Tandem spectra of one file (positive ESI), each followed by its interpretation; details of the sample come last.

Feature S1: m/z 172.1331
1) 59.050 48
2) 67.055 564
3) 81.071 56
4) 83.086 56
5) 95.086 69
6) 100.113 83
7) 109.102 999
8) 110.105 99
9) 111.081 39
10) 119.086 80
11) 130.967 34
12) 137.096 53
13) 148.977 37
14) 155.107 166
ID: Likely formula C9H14O2 ([M+NH4]+, ion C9H18NO2+). Confidence 0.95. tR 161 s.
Assigned peaks: 155.107 = C9H15O2+ loss of NH3 | 137.096 = C9H13O+ loss of H2O + NH3 | 119.086 = C9H11+ loss of 2 H2O + NH3 | 109.102 = C8H13+ loss of CH5NO2 | 95.086 = C7H11+ loss of C2H7NO2 | 83.086 = C6H11+ loss of C3H7NO2 | 81.071 = C6H9+ loss of C3H9NO2 | 67.055 = C5H7+ | 59.050 = C3H7O+

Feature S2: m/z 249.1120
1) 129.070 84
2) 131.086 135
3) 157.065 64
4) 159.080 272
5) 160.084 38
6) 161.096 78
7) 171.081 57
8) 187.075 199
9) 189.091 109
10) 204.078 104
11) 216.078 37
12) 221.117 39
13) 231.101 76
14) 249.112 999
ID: The ion is C14H17O4+. Confidence 1.00. tR 159 s.
Assigned peaks: 249.112 = C14H17O4+ (precursor) | 231.101 = C14H15O3+ loss of H2O | 221.117 = C13H17O3+ loss of CO | 216.078 = C13H12O3+• | 204.078 = C12H12O3+• | 189.091 = C12H13O2+ loss of C2H4O2 | 187.075 = C12H11O2+ loss of C2H6O2 | 171.081 = C12H11O+ loss of C2H6O3 | 161.096 = C11H13O+ loss of C3H4O3 | 159.080 = C11H11O+ loss of C3H6O3 | 157.065 = C11H9O+ loss of C3H8O3 | 131.086 = C10H11+ | 129.070 = C10H9+

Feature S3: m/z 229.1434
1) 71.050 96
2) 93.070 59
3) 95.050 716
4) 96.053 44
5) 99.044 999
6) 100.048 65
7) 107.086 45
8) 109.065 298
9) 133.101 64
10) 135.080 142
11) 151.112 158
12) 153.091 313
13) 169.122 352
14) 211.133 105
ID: Likely formula C12H20O4 ([M+H]+, ion C12H21O4+). Confidence 0.96. tR 138 s.
Assigned peaks: 211.133 = C12H19O3+ loss of H2O | 169.122 = C10H17O2+ loss of C2H4O2 | 153.091 = C9H13O2+ loss of C3H8O2 | 151.112 = C10H15O+ loss of C2H6O3 | 135.080 = C9H11O+ loss of C3H10O3 | 133.101 = C10H13+ loss of C2H8O4 | 109.065 = C7H9O+ | 107.086 = C8H11+ | 99.044 = C5H7O2+ | 95.050 = C6H7O+ | 93.070 = C7H9+ | 71.050 = C4H7O+

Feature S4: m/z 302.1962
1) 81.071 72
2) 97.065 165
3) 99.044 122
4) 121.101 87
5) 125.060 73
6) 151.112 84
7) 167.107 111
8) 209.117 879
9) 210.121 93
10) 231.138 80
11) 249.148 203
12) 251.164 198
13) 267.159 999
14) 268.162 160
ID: Likely formula C15H24O5 ([M+NH4]+, ion C15H28NO5+). Confidence 0.96. tR 179 s.
Assigned peaks: 267.159 = C15H23O4+ loss of H2O + NH3 | 249.148 = C15H21O3+ loss of 2 H2O + NH3 | 231.138 = C15H19O2+ loss of H9NO3 | 209.117 = C12H17O3+ loss of C3H11NO2 | 167.107 = C10H15O2+ | 151.112 = C10H15O+ | 125.060 = C7H9O2+ | 121.101 = C9H13+ | 99.044 = C5H7O2+ | 97.065 = C6H9O+ | 81.071 = C6H9+

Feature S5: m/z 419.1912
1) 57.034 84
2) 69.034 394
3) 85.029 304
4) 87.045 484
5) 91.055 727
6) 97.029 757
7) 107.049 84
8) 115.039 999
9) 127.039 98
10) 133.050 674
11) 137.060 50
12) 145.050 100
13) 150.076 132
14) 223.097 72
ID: Likely formula C19H30O10 ([M+H]+, ion C19H31O10+). Confidence 0.84. tR 137 s.
Structure candidates for C19H30O10 [M+H]+, most likely first: OCC1(O)COC(OCC2OC(OC=C3CCC4CC3C4)C(O)C(O)C2O)C1O (in silico) 0.08 | COc1cc(CCCO)ccc1OC(CO)COC1OC(CO)C(O)C(O)C1O 0.04 | none of these 0.88
Assigned peaks: 223.097 = C12H15O4+ | 145.050 = C6H9O4+ | 137.060 = C8H9O2+ | 133.050 = C5H9O4+ | 127.039 = C6H7O3+ | 115.039 = C5H7O3+ | 107.049 = C7H7O+ | 97.029 = C5H5O2+ | 91.055 = C7H7+ | 87.045 = C4H7O2+ | 85.029 = C4H5O2+ | 69.034 = C4H5O+ | 57.034 = C3H5O+

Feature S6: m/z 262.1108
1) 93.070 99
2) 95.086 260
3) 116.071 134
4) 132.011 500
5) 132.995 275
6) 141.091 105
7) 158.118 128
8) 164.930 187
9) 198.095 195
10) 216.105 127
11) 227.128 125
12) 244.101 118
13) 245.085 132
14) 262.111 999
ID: Likely formula C11H19NO4S ([M+H]+, ion C11H20NO4S+). Class: Carboxylic acids and derivatives. Confidence 0.87. tR 142 s.
Structure candidates for C11H19NO4S [M+H]+, most likely first: O=C(O)CCCCCCC1NC(C(=O)O)CS1 (in silico) 0.18 | none of these 0.82
Assigned peaks: 262.111 = C11H20NO4S+ (precursor) | 245.085 = C11H17O4S+ loss of NH3 | 244.101 = C11H18NO3S+ loss of H2O | 216.105 = C10H18NO2S+ loss of CH2O2 | 198.095 = C10H16NOS+ loss of CH2O2 + H2O | 158.118 = C8H16NO2+ | 141.091 = C8H13O2+ | 132.995 = C4H5O3S+ | 132.011 = C4H6NO2S+ | 116.071 = C5H10NO2+ | 95.086 = C7H11+ | 93.070 = C7H9+

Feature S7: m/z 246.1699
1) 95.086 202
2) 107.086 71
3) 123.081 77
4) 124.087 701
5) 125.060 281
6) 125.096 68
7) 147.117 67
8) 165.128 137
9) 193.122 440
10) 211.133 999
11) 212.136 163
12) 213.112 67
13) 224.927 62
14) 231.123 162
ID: Likely formula C12H20O4 ([M+NH4]+, ion C12H24NO4+). Confidence 0.99. tR 166 s.
Assigned peaks: 211.133 = C12H19O3+ loss of H2O + NH3 | 193.122 = C12H17O2+ loss of 2 H2O + NH3 | 165.128 = C11H17O+ loss of CH7NO3 | 147.117 = C11H15+ loss of CH9NO4 | 125.096 = C8H13O+ | 125.060 = C7H9O2+ | 123.081 = C8H11O+ | 107.086 = C8H11+ | 95.086 = C7H11+

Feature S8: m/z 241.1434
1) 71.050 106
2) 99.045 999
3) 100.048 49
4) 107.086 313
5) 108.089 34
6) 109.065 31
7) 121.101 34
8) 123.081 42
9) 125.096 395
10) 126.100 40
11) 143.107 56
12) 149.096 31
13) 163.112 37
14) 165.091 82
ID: Likely formula C13H20O4 ([M+H]+, ion C13H21O4+). Confidence 0.86. tR 163 s.
Structure candidates for C13H20O4 [M+H]+, most likely first: 6,6-dimethylundecane-2,5,7,10-tetrone, CC(=O)CCC(=O)C(C)(C)C(=O)CCC(C)=O (in silico) 0.13 | tridecane-2,5,9,12-tetrone, CC(=O)CCC(=O)CCCC(=O)CCC(C)=O 0.08 | CC12CCC3(OO1)C(C)(C)CCC(=O)C3(C)O2 0.03 | none of these 0.76
Assigned peaks: 165.091 = C10H13O2+ loss of C3H8O2 | 143.107 = C8H15O2+ loss of C5H6O2 | 125.096 = C8H13O+ | 123.081 = C8H11O+ | 107.086 = C8H11+ | 99.045 = C5H7O2+ | 71.050 = C4H7O+

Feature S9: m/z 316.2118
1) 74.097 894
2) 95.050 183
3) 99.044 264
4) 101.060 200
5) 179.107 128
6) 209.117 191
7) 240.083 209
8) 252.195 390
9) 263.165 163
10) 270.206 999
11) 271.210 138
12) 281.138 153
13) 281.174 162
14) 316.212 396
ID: The ion is C16H30NO5+. Confidence 0.99. tR 174 s.
Assigned peaks: 316.212 = C16H30NO5+ (precursor) | 270.206 = C15H28NO3+ loss of CH2O2 | 263.165 = C16H23O3+ loss of 2 H2O + NH3 | 101.060 = C5H9O2+ | 99.044 = C5H7O2+ | 95.050 = C6H7O+ | 74.097 = C4H12N+

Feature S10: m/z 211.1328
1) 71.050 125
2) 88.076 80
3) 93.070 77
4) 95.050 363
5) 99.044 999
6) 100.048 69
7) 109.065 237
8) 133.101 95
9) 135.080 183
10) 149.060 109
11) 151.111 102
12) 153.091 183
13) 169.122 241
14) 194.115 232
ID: The ion is C12H19O3+. Confidence 1.00. tR 139 s.
Assigned peaks: 169.122 = C10H17O2+ loss of C2H2O | 153.091 = C9H13O2+ loss of C3H6O | 151.111 = C10H15O+ loss of C2H4O2 | 149.060 = C9H9O2+ loss of C3H10O | 135.080 = C9H11O+ loss of C3H8O2 | 133.101 = C10H13+ loss of C2H6O3 | 109.065 = C7H9O+ | 99.044 = C5H7O2+ | 95.050 = C6H7O+ | 93.070 = C7H9+ | 71.050 = C4H7O+

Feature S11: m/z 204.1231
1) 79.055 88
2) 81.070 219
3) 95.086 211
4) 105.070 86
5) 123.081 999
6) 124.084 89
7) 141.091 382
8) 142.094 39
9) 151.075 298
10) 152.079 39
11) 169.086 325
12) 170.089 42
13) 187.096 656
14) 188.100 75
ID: The ion is C9H18NO4+. Confidence 1.00. tR 146 s.
Assigned peaks: 187.096 = C9H15O4+ loss of NH3 | 169.086 = C9H13O3+ loss of H2O + NH3 | 151.075 = C9H11O2+ loss of 2 H2O + NH3 | 141.091 = C8H13O2+ loss of CH5NO2 | 123.081 = C8H11O+ loss of CH7NO3 | 105.070 = C8H9+ loss of CH9NO4 | 95.086 = C7H11+ | 81.070 = C6H9+ | 79.055 = C6H7+

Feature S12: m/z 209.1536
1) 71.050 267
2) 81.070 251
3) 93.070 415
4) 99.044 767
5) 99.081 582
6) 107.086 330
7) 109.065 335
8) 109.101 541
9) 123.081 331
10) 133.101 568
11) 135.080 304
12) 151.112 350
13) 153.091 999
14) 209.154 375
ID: The ion is C13H21O2+. Confidence 1.00. tR 153 s.
Assigned peaks: 209.154 = C13H21O2+ (precursor) | 153.091 = C9H13O2+ loss of C4H8 | 151.112 = C10H15O+ loss of C3H6O | 135.080 = C9H11O+ loss of C4H10O | 133.101 = C10H13+ loss of C3H8O2 | 123.081 = C8H11O+ loss of C5H10O | 109.101 = C8H13+ | 109.065 = C7H9O+ | 107.086 = C8H11+ | 99.081 = C6H11O+ | 99.044 = C5H7O2+ | 93.070 = C7H9+ | 81.070 = C6H9+ | 71.050 = C4H7O+

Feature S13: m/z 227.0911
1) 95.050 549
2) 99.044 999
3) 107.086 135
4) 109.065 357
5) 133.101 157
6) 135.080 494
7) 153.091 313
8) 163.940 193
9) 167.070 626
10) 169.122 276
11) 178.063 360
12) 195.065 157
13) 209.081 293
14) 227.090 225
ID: Likely formula C11H14O5 ([M+H]+, ion C11H15O5+). Confidence 0.89. tR 134 s.
Assigned peaks: 227.090 = C11H15O5+ (precursor) | 209.081 = C11H13O4+ loss of H2O | 195.065 = C10H11O4+ loss of CH4O | 178.063 = C10H10O3+• | 167.070 = C9H11O3+ loss of C2H4O2 | 153.091 = C9H13O2+ loss of C2H2O3 | 135.080 = C9H11O+ loss of C2H4O4 | 109.065 = C7H9O+ | 107.086 = C8H11+ | 99.044 = C5H7O2+ | 95.050 = C6H7O+

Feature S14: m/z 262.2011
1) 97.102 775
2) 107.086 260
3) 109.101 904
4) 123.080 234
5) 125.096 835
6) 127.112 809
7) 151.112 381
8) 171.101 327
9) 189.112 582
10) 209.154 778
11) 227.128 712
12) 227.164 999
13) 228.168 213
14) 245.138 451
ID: Likely formula C13H24O4 ([M+NH4]+, ion C13H28NO4+). Confidence 0.96. tR 170 s.
Assigned peaks: 227.164 = C13H23O3+ loss of H2O + NH3 | 209.154 = C13H21O2+ loss of 2 H2O + NH3 | 189.112 = C9H17O4+ loss of C4H11N | 151.112 = C10H15O+ | 127.112 = C8H15O+ | 125.096 = C8H13O+ | 123.080 = C8H11O+ | 109.101 = C8H13+ | 107.086 = C8H11+ | 97.102 = C7H13+

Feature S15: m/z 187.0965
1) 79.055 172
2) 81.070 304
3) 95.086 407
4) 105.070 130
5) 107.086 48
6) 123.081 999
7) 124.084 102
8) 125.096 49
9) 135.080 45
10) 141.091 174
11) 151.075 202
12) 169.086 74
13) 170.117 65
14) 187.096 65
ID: The ion is C9H15O4+. Confidence 1.00. tR 146 s.
Assigned peaks: 187.096 = C9H15O4+ (precursor) | 169.086 = C9H13O3+ loss of H2O | 151.075 = C9H11O2+ loss of 2 H2O | 141.091 = C8H13O2+ loss of CH2O2 | 125.096 = C8H13O+ loss of CH2O3 | 123.081 = C8H11O+ loss of CH2O2 + H2O | 107.086 = C8H11+ loss of CH4O4 | 105.070 = C8H9+ loss of CH6O4 | 95.086 = C7H11+ loss of C2H4O4 | 81.070 = C6H9+ | 79.055 = C6H7+

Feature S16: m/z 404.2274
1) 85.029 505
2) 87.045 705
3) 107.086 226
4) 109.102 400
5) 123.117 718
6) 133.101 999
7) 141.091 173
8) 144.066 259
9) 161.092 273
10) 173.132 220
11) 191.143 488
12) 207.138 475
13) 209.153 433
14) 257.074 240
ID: The ion is C19H34NO8+. Confidence 0.95. tR 138 s.
Assigned peaks: 209.153 = C13H21O2+ | 207.138 = C13H19O2+ | 191.143 = C13H19O+ | 173.132 = C13H17+ | 141.091 = C8H13O2+ | 133.101 = C10H13+ | 123.117 = C9H15+ | 109.102 = C8H13+ | 107.086 = C8H11+ | 87.045 = C4H7O2+ | 85.029 = C4H5O2+

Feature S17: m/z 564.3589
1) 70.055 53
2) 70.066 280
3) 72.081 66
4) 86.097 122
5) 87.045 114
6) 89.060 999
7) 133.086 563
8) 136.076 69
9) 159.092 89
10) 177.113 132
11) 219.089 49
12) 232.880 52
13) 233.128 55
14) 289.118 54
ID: The ion is C24H54NO13+. Confidence 0.97. tR 165 s.
Assigned peaks: 177.113 = C8H17O4+ | 133.086 = C6H13O3+ | 89.060 = C4H9O2+ | 87.045 = C4H7O2+

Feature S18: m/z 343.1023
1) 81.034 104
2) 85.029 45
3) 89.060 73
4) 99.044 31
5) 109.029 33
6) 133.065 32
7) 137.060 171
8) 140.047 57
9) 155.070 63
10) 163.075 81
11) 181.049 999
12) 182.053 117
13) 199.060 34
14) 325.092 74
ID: The ion is C15H19O9+. Confidence 1.00. tR 172 s.
Assigned peaks: 325.092 = C15H17O8+ loss of H2O | 181.049 = C9H9O4+ | 163.075 = C10H11O2+ | 155.070 = C8H11O3+ | 137.060 = C8H9O2+ | 89.060 = C4H9O2+ | 85.029 = C4H5O2+ | 81.034 = C5H5O+

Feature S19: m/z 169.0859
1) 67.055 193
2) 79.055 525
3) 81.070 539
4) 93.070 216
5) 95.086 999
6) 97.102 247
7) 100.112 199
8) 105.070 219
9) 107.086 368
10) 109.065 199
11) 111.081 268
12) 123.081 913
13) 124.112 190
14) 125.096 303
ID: The ion is C9H13O3+. Confidence 1.00. tR 146 s.
Assigned peaks: 125.096 = C8H13O+ loss of CO2 | 123.081 = C8H11O+ loss of CH2O2 | 111.081 = C7H11O+ loss of C2H2O2 | 109.065 = C7H9O+ loss of C2H4O2 | 107.086 = C8H11+ loss of CH2O3 | 105.070 = C8H9+ loss of CH2O2 + H2O | 97.102 = C7H13+ loss of C2O3 | 95.086 = C7H11+ loss of C2H2O3 | 93.070 = C7H9+ loss of C2H4O3 | 81.070 = C6H9+ loss of C3H4O3 | 79.055 = C6H7+ loss of C3H6O3 | 67.055 = C5H7+

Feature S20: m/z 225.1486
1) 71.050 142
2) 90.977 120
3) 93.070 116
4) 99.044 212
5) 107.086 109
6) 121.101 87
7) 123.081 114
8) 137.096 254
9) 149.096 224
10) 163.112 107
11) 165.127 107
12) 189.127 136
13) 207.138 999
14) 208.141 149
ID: The ion is C13H21O3+. Confidence 1.00. tR 179 s.
Assigned peaks: 207.138 = C13H19O2+ loss of H2O | 189.127 = C13H17O+ loss of 2 H2O | 165.127 = C11H17O+ loss of C2H4O2 | 163.112 = C11H15O+ loss of C2H6O2 | 149.096 = C10H13O+ loss of C3H8O2 | 137.096 = C9H13O+ loss of C4H8O2 | 123.081 = C8H11O+ | 121.101 = C9H13+ | 107.086 = C8H11+ | 99.044 = C5H7O2+ | 93.070 = C7H9+ | 71.050 = C4H7O+

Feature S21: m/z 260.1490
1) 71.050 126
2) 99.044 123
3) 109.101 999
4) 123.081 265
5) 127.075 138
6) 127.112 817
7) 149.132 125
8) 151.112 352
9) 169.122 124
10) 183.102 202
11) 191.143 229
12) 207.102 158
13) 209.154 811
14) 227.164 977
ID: Likely formula C12H18O5 ([M+NH4]+, ion C12H22NO5+). Confidence 0.97. tR 169 s.
Assigned peaks: 207.102 = C12H15O3+ loss of 2 H2O + NH3 | 183.102 = C10H15O3+ loss of C2H7NO2 | 169.122 = C10H17O2+ loss of C2H5NO3 | 151.112 = C10H15O+ | 149.132 = C11H17+ | 127.112 = C8H15O+ | 127.075 = C7H11O2+ | 123.081 = C8H11O+ | 109.101 = C8H13+ | 99.044 = C5H7O2+ | 71.050 = C4H7O+

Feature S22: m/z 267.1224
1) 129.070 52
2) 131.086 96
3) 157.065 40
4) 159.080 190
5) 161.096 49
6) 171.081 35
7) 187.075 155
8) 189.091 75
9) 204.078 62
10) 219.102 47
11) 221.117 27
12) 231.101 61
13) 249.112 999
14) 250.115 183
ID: Likely formula C14H18O5 ([M+H]+, ion C14H19O5+). Confidence 0.95. tR 159 s.
Assigned peaks: 249.112 = C14H17O4+ loss of H2O | 231.101 = C14H15O3+ loss of 2 H2O | 219.102 = C13H15O3+ loss of CH4O2 | 189.091 = C12H13O2+ loss of C2H6O3 | 187.075 = C12H11O2+ loss of C2H8O3 | 161.096 = C11H13O+ | 159.080 = C11H11O+ | 131.086 = C10H11+ | 129.070 = C10H9+

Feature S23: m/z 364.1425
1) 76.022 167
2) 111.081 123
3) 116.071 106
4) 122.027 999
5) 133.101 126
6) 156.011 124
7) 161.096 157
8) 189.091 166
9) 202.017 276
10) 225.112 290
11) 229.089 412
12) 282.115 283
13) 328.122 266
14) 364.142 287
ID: Likely formula C15H25NO7S ([M+H]+, ion C15H26NO7S+). Confidence 0.96. tR 163 s.
Assigned peaks: 364.142 = C15H26NO7S+ (precursor) | 328.122 = C15H22NO5S+ loss of 2 H2O | 229.089 = C11H17O3S+ | 225.112 = C12H17O4+ | 202.017 = C7H8NO4S+ | 189.091 = C12H13O2+ | 161.096 = C11H13O+ | 156.011 = C6H6NO2S+ | 133.101 = C10H13+ | 122.027 = C3H8NO2S+ | 116.071 = C5H10NO2+ | 111.081 = C7H11O+ | 76.022 = C2H6NS+

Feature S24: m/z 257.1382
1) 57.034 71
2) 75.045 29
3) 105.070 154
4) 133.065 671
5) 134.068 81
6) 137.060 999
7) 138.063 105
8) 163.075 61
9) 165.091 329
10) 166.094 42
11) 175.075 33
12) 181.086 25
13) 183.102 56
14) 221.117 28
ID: The ion is C13H21O5+. Confidence 1.00. tR 135 s.
Assigned peaks: 183.102 = C10H15O3+ loss of C3H6O2 | 165.091 = C10H13O2+ loss of C3H8O3 | 163.075 = C10H11O2+ loss of C3H10O3 | 137.060 = C8H9O2+ | 133.065 = C9H9O+ | 105.070 = C8H9+ | 57.034 = C3H5O+

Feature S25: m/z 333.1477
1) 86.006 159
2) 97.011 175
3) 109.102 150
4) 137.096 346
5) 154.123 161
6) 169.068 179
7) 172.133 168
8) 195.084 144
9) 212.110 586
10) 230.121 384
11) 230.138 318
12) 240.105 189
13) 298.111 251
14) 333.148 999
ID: Likely formula C14H24N2O5S ([M+H]+, ion C14H25N2O5S+). Class: Carboxylic acids and derivatives. Confidence 0.91. tR 172 s.
Structure candidates for C14H24N2O5S [M+H]+, most likely first: O=C(O)CCCCCCCC1NC(C(=O)NCC(=O)O)CS1 (in silico) 0.17 | none of these 0.83
Assigned peaks: 333.148 = C14H25N2O5S+ (precursor) | 298.111 = C14H20NO4S+ loss of H2O + NH3 | 240.105 = C12H18NO2S+ loss of C2H7NO3 | 230.138 = C11H20NO4+ | 230.121 = C11H20NO2S+ | 212.110 = C11H18NOS+ | 195.084 = C11H15OS+ | 172.133 = C9H18NO2+ | 169.068 = C9H13OS+ | 154.123 = C9H16NO+ | 137.096 = C9H13O+ | 109.102 = C8H13+ | 97.011 = C5H5S+ | 86.006 = C3H4NS+

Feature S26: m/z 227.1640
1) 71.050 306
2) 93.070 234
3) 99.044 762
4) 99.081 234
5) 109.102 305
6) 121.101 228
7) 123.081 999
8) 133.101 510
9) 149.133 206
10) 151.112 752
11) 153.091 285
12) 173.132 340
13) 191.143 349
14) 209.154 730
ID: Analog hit: 7-methylidene-10-oxo-4-propan-2-ylundec-5-enoic acid | C=C(C=CC(CCC(=O)O)C(C)C)CCC(C)=O | [M+H]+ | delta -26.0157 | -C2H2. That gives C13H22O3 ([M+H]+). The scaffold is a hypothesis. tR 167 s.
Assigned peaks: 209.154 = C13H21O2+ loss of H2O | 191.143 = C13H19O+ loss of 2 H2O | 173.132 = C13H17+ loss of 3 H2O | 153.091 = C9H13O2+ loss of C4H10O | 151.112 = C10H15O+ loss of C3H8O2 | 149.133 = C11H17+ loss of C2H6O3 | 133.101 = C10H13+ loss of C3H10O3 | 123.081 = C8H11O+ | 121.101 = C9H13+ | 109.102 = C8H13+ | 99.044 = C5H7O2+ | 93.070 = C7H9+ | 71.050 = C4H7O+

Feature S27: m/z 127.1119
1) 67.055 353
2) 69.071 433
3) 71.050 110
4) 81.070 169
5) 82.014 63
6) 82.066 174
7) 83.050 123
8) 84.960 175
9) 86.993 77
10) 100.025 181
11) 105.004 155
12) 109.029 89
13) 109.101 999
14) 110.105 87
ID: The ion is C8H15O+. Confidence 1.00. tR 170 s.
Structure candidates for C8H14O [M+H]+, most likely first: sulcatone, CC(=O)CCC=C(C)C 0.17 | 5-Octen-2-one, CCC=CCCC(C)=O 0.05 | 5-Methyl-5-hepten-2-one, CC=C(C)CCC(C)=O 0.05 | none of these 0.73
Assigned peaks: 109.101 = C8H13+ loss of H2O | 83.050 = C5H7O+ loss of C3H8 | 81.070 = C6H9+ loss of C2H6O | 71.050 = C4H7O+ loss of C4H8 | 69.071 = C5H9+ loss of C3H6O | 67.055 = C5H7+ loss of C3H8O

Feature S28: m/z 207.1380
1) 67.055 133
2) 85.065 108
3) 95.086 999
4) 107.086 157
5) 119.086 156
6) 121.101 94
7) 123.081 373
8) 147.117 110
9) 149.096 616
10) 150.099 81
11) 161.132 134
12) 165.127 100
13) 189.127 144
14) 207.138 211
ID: The ion is C13H19O2+. Confidence 1.00. tR 142 s.
Assigned peaks: 207.138 = C13H19O2+ (precursor) | 189.127 = C13H17O+ loss of H2O | 165.127 = C11H17O+ loss of C2H2O | 161.132 = C12H17+ loss of CH2O2 | 149.096 = C10H13O+ loss of C3H6O | 147.117 = C11H15+ loss of C2H4O2 | 123.081 = C8H11O+ loss of C5H8O | 121.101 = C9H13+ loss of C4H6O2 | 119.086 = C9H11+ loss of C4H8O2 | 107.086 = C8H11+ | 95.086 = C7H11+ | 85.065 = C5H9O+ | 67.055 = C5H7+

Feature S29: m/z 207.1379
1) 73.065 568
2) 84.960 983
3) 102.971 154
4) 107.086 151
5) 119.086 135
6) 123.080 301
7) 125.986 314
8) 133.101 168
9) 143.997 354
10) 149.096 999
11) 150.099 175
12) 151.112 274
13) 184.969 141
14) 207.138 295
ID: The ion is C13H19O2+. May be an in-source fragment. Confidence 0.99. tR 165 s.
Assigned peaks: 207.138 = C13H19O2+ (precursor) | 151.112 = C10H15O+ loss of C3H4O | 149.096 = C10H13O+ loss of C3H6O | 133.101 = C10H13+ loss of C3H6O2 | 123.080 = C8H11O+ loss of C5H8O | 119.086 = C9H11+ loss of C4H8O2 | 107.086 = C8H11+ | 73.065 = C4H9O+

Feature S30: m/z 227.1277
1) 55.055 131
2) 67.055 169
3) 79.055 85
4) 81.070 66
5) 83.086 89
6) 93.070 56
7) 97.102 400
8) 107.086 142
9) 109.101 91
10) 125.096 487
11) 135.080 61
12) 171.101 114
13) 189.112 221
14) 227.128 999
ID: The ion is C12H19O4+. May be an in-source fragment. Confidence 1.00. tR 176 s.
Assigned peaks: 227.128 = C12H19O4+ (precursor) | 189.112 = C9H17O4+ loss of C3H2 | 171.101 = C9H15O3+ loss of C3H4O | 135.080 = C9H11O+ loss of C3H8O3 | 125.096 = C8H13O+ | 109.101 = C8H13+ | 107.086 = C8H11+ | 97.102 = C7H13+ | 93.070 = C7H9+ | 83.086 = C6H11+ | 81.070 = C6H9+ | 79.055 = C6H7+ | 67.055 = C5H7+ | 55.055 = C4H7+

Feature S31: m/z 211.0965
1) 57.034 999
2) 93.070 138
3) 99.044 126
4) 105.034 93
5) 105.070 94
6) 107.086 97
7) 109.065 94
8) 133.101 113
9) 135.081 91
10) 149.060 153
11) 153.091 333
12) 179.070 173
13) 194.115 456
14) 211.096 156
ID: The ion is C11H15O4+. Confidence 1.00. tR 155 s.
Assigned peaks: 211.096 = C11H15O4+ (precursor) | 179.070 = C10H11O3+ loss of CH4O | 153.091 = C9H13O2+ loss of C2H2O2 | 149.060 = C9H9O2+ loss of C2H6O2 | 135.081 = C9H11O+ loss of C2H4O3 | 133.101 = C10H13+ loss of CH2O4 | 109.065 = C7H9O+ | 107.086 = C8H11+ | 105.070 = C8H9+ | 105.034 = C7H5O+ | 99.044 = C5H7O2+ | 93.070 = C7H9+ | 57.034 = C3H5O+

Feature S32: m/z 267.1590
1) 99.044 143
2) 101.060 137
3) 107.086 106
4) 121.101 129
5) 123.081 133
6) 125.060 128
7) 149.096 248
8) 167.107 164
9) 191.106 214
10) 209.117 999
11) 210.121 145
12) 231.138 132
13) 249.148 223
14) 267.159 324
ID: The ion is C15H23O4+. Confidence 1.00. tR 178 s.
Assigned peaks: 267.159 = C15H23O4+ (precursor) | 249.148 = C15H21O3+ loss of H2O | 231.138 = C15H19O2+ loss of 2 H2O | 209.117 = C12H17O3+ loss of C3H6O | 191.106 = C12H15O2+ loss of C3H8O2 | 167.107 = C10H15O2+ | 149.096 = C10H13O+ | 125.060 = C7H9O2+ | 123.081 = C8H11O+ | 121.101 = C9H13+ | 107.086 = C8H11+ | 101.060 = C5H9O2+ | 99.044 = C5H7O2+

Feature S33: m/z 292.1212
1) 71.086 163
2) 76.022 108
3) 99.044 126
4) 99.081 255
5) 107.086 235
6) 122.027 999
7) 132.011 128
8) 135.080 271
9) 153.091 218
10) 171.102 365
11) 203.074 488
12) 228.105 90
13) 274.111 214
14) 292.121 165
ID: Likely formula C12H21NO5S ([M+H]+, ion C12H22NO5S+). Class: Carboxylic acids and derivatives. Confidence 0.99. tR 168 s.
Assigned peaks: 292.121 = C12H22NO5S+ (precursor) | 274.111 = C12H20NO4S+ loss of H2O | 228.105 = C11H18NO2S+ loss of CH2O2 + H2O | 203.074 = C9H15O3S+ loss of C3H7NO2 | 171.102 = C9H15O3+ | 153.091 = C9H13O2+ | 135.080 = C9H11O+ | 132.011 = C4H6NO2S+ | 122.027 = C3H8NO2S+ | 107.086 = C8H11+ | 99.081 = C6H11O+ | 99.044 = C5H7O2+ | 76.022 = C2H6NS+ | 71.086 = C5H11+

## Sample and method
Organism: Homo sapiens
Acquired on: Q Exactive
Study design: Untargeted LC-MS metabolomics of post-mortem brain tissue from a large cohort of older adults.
Material: brain tissue
Study: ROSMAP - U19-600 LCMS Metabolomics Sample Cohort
